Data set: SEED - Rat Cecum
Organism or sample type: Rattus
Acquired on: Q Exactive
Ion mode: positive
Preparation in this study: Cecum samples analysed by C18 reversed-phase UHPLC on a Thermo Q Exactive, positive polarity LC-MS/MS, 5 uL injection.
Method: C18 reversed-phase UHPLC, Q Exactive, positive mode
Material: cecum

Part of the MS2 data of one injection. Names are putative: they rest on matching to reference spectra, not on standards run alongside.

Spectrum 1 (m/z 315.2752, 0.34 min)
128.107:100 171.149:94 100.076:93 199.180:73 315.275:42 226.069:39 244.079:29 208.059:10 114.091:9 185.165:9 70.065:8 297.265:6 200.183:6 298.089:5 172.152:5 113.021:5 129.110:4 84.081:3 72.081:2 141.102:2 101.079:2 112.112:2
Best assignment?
Likely formula C16H34N4O2 ([M+H]+, ion C16H35N4O2+). Likely class: Carboximidic acids and derivatives.
Structure candidates for C16H34N4O2 [M+H]+, most likely first: 0.17 CCCC(=O)NCCCNCCCCNCCCNC(C)=O (in silico); 0.83 something else
Peaks: 315.275 = C16H35N4O2+ (precursor); 297.265 = C16H33N4O+ loss of H2O; 199.180 = C11H23N2O+ loss of C5H12N2O; 185.165 = C10H21N2O+ loss of C6H14N2O; 171.149 = C9H19N2O+ loss of C7H16N2O; 128.107 = C7H14NO+ loss of C9H21N3O; 114.091 = C6H12NO+; 100.076 = C5H10NO+; 70.065 = C4H8N+

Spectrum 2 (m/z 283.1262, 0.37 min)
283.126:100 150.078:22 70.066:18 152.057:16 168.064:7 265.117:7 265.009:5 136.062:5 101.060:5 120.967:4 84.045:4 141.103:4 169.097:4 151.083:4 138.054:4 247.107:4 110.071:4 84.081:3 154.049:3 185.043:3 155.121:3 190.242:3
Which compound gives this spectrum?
Ion formula C11H20N2NaO5+; adduct and structure open. This ion alone may not settle the call.
Peaks: 283.126 = C11H20N2NaO5+ (precursor); 265.117 = C11H18N2NaO4+ loss of H2O; 185.043 = C6H10NaO5+ loss of C5H10N2; 169.097 = C8H13N2O2+ loss of C3H7NaO3; 154.049 = C7H8NO3+ loss of C4H12NNaO2; 152.057 = C7H8N2O2+•; 150.078 = C8H10N2O+•; 141.103 = C7H13N2O+ loss of C4H7NaO4; 136.062 = C7H8N2O+•; 101.060 = C5H9O2+ loss of C6H11N2NaO3; 84.081 = C5H10N+ loss of C6H10NNaO5; 84.045 = C4H6NO+ loss of C7H14NNaO4; 70.066 = C4H8N+

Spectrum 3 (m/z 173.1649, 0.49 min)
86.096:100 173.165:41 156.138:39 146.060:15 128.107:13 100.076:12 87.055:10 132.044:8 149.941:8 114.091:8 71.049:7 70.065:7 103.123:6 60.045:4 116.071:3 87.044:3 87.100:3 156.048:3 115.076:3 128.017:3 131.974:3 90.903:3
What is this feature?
Likely formula C9H20N2O ([M+H]+, ion C9H21N2O+).
Structure candidates for C9H20N2O [M+H]+, most likely first: 0.11 N-(5-aminopentyl)butanamide, CCCC(=O)NCCCCCN (in silico); 0.05 N-(5-aminopentyl)-2-methylpropanamide, CC(C)C(=O)NCCCCCN; 0.84 something else
Peaks: 173.165 = C9H21N2O+ (precursor); 156.138 = C9H18NO+ loss of NH3; 128.107 = C7H14NO+ loss of C2H7N; 114.091 = C6H12NO+ loss of C3H9N; 103.123 = C5H15N2+ loss of C4H6O; 100.076 = C5H10NO+ loss of C4H11N; 87.055 = C3H7N2O+ loss of C6H14; 86.096 = C5H12N+ loss of C4H9NO; 71.049 = C4H7O+ loss of C5H14N2; 70.065 = C4H8N+ loss of C5H13NO

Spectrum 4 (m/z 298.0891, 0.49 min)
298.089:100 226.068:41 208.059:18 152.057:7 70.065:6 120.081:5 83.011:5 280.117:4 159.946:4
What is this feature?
Likely formula C11H17NO7 ([M+Na]+, ion C11H17NNaO7+).
Structure candidates for C11H17NO7 [M+Na]+, most likely first: 0.48 CC(O)=NC1C2OCC(O2)C(O)C1OC(C)C(=O)O; 0.05 CC(=O)NC1C2COC(O2)C(O)C1OC(C)C(=O)O; 0.47 something else
Peaks: 298.089 = C11H17NNaO7+ (precursor); 226.068 = C8H13NNaO5+ loss of C3H4O2; 120.081 = C8H10N+ loss of C3H7NaO7; 83.011 = C2H4NaO2+; 70.065 = C4H8N+

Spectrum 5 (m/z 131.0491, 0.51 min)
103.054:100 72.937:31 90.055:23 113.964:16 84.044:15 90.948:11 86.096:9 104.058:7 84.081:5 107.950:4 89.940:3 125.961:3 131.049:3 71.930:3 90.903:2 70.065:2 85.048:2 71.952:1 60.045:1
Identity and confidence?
Ion formula C9H7O+; adduct and structure open.
Structure candidates for C9H8O2 [M+H-H2O]+, most likely first: 0.14 Cinnamic acid, O=C(O)C=Cc1ccccc1; 0.86 something else
Peaks: 131.049 = C9H7O+ (precursor); 103.054 = C8H7+ loss of CO

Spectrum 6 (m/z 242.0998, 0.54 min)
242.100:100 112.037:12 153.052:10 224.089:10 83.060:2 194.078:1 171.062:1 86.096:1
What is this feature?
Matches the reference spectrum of pantothenic acid. Formula C9H17NO5, ion [M+Na]+, structure C(=O)(O)CCNC(=O)C(O)C(C)(C)CO.
Peaks: 242.100 = C9H17NNaO5+ (precursor); 224.089 = C9H15NNaO4+ loss of H2O; 194.078 = C8H13NNaO3+ loss of CH4O2; 171.062 = C6H12NaO4+ loss of C3H5NO; 153.052 = C6H10NaO3+ loss of C3H7NO2; 112.037 = C3H7NNaO2+ loss of C6H10O3

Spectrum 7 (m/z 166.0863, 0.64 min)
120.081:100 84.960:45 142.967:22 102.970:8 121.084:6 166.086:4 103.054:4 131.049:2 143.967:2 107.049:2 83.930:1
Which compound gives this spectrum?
Likely formula C9H11NO2 ([M+H]+, ion C9H12NO2+).
Structure candidates for C9H11NO2 [M+H]+, most likely first: 0.41 Phenylalanine, NC(Cc1ccccc1)C(=O)O; 0.59 something else
Peaks: 166.086 = C9H12NO2+ (precursor); 120.081 = C8H10N+ loss of CH2O2; 103.054 = C8H7+ loss of CH5NO2

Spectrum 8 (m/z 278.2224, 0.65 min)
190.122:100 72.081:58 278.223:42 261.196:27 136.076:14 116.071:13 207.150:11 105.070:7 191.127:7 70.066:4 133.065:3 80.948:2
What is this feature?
Likely formula C16H27N3O ([M+H]+, ion C16H28N3O+).
Structure candidates for C16H27N3O [M+H]+, most likely first: 0.14 NCCCCNCCCNC(=O)CCc1ccccc1 (in silico); 0.05 CCc1ccc(C(=O)NCCCNCCCCN)cc1 (in silico); 0.03 NCCCNCCCCNC(=O)CCc1ccccc1 (in silico); 0.78 something else
Peaks: 278.223 = C16H28N3O+ (precursor); 261.196 = C16H25N2O+ loss of NH3; 207.150 = C12H19N2O+ loss of C4H9N; 190.122 = C12H16NO+ loss of C4H12N2; 136.076 = C8H10NO+ loss of C8H18N2; 105.070 = C8H9+ loss of C8H19N3O; 72.081 = C4H10N+

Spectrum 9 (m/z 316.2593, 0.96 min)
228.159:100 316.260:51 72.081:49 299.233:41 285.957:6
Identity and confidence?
Likely formula C16H33N3O3 ([M+H]+, ion C16H34N3O3+).
Structure candidates for C16H33N3O3 [M+H]+, most likely first: 0.14 NCCCCNCCCNC(=O)CCCCCCCC(=O)O (in silico); 0.06 NCCCNCCCCNC(=O)CCCCCCCC(=O)O (in silico); 0.80 something else
Peaks: 316.260 = C16H34N3O3+ (precursor); 299.233 = C16H31N2O3+ loss of NH3; 228.159 = C12H22NO3+ loss of C4H12N2; 72.081 = C4H10N+

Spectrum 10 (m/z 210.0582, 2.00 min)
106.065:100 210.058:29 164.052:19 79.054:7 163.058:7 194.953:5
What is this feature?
Likely formula C10H11NO2S ([M+H]+, ion C10H12NO2S+).
Peaks: 210.058 = C10H12NO2S+ (precursor); 164.052 = C9H10NS+ loss of CH2O2; 106.065 = C7H8N+ loss of C3H4O2S; 79.054 = C6H7+ loss of C4H5NO2S

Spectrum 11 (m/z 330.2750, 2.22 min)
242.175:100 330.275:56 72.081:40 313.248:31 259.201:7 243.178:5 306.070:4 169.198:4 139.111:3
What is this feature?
Likely formula C17H35N3O3 ([M+H]+, ion C17H36N3O3+).
Structure candidates for C17H35N3O3 [M+H]+, most likely first: 0.14 NCCCCNCCCNC(=O)CCCCCCCCC(=O)O (in silico); 0.07 NCCCNCCCCNC(=O)CCCCCCCCC(=O)O (in silico); 0.79 something else
Peaks: 330.275 = C17H36N3O3+ (precursor); 313.248 = C17H33N2O3+ loss of NH3; 259.201 = C13H27N2O3+ loss of C4H9N; 242.175 = C13H24NO3+ loss of C4H12N2; 72.081 = C4H10N+

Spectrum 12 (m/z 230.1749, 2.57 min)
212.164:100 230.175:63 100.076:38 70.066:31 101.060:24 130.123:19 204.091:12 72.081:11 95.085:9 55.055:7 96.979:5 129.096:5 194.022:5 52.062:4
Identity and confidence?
Ion formula C12H24NO3+; adduct and structure open.
Peaks: 230.175 = C12H24NO3+ (precursor); 212.164 = C12H22NO2+ loss of H2O; 130.123 = C7H16NO+ loss of C5H8O2; 101.060 = C5H9O2+ loss of C7H15NO; 100.076 = C5H10NO+ loss of C7H14O2; 95.085 = C7H11+ loss of C5H13NO3; 72.081 = C4H10N+ loss of C8H14O3; 70.066 = C4H8N+ loss of C8H16O3; 55.055 = C4H7+ loss of C8H17NO3
